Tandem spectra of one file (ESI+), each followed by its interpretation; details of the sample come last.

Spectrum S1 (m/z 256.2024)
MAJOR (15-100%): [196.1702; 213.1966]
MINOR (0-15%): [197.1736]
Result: Formula C13H25N3O2 ([M+H]+), rings plus double bonds: 3. No structure assigned. It comes off at 3.1 min.
Fragment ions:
- 196.1702 = C12H22NO+
- 213.1966 = C12H25N2O+

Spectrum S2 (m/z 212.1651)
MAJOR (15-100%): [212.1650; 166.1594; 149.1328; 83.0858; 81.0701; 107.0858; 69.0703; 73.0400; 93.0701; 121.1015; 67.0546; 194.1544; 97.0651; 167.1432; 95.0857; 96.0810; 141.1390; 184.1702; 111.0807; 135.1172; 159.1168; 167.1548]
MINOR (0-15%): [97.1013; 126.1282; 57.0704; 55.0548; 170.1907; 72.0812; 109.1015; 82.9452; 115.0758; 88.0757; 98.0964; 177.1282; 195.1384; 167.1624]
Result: Composition C12H22NO2+; not identified further. It comes off at 3.5 min.
Fragment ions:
- 55.0548 = C4H7+
- 57.0704 = C4H9+
- 67.0546 = C5H7+
- 69.0703 = C5H9+
- 72.0812 = C4H10N+
- 81.0701 = C6H9+
- 83.0858 = C6H11+
- 88.0757 = C4H10NO+
- 93.0701 = C7H9+
- 95.0857 = C7H11+
- 96.0810 = C6H10N+
- 97.0651 = C6H9O+
- 97.1013 = C7H13+
- 98.0964 = C6H12N+
- 107.0858 = C8H11+
- 109.1015 = C8H13+
- 111.0807 = C7H11O+
- 115.0758 = C6H11O2+
- 121.1015 = C9H13+
- 126.1282 = C8H16N+
- 135.1172 = C10H15+
- 149.1328 = C11H17+
- 159.1168 = C12H15+
- 166.1594 = C11H20N+
- 167.1432 = C11H19O+
- 177.1282 = C12H17O+
- 184.1702 = C11H22NO+
- 194.1544 = C12H20NO+
- 195.1384 = C12H19O2+
- 212.1650 = precursor

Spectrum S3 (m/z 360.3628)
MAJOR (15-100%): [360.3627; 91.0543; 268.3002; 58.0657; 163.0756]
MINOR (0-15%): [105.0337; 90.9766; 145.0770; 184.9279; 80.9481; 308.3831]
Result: [M]+ of C25H46N: Cetalkonium, CCCCCCCCCCCCCCCC[N+](C)(C)Cc1ccccc1, or an isomer much like it. Class: Benzene and substituted derivatives. It comes off at 6.1 min.
Fragment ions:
- 58.0657 = C3H8N+
- 91.0543 = C7H7+
- 268.3002 = C18H38N+
- 360.3627 = precursor
Structure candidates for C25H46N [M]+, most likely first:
- Cetalkonium, CCCCCCCCCCCCCCCC[N+](C)(C)Cc1ccccc1: 97%
- not listed: 3%

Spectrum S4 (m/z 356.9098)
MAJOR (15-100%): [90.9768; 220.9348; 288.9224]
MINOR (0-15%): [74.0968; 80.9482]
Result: No confident match or formula. It comes off at 4.0 min.

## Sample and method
Sample origin: Homo sapiens
Instrument: Q Exactive
Run details: material: serum
Study: U19 T1000 Serum Untargeted Metabolomics
Repository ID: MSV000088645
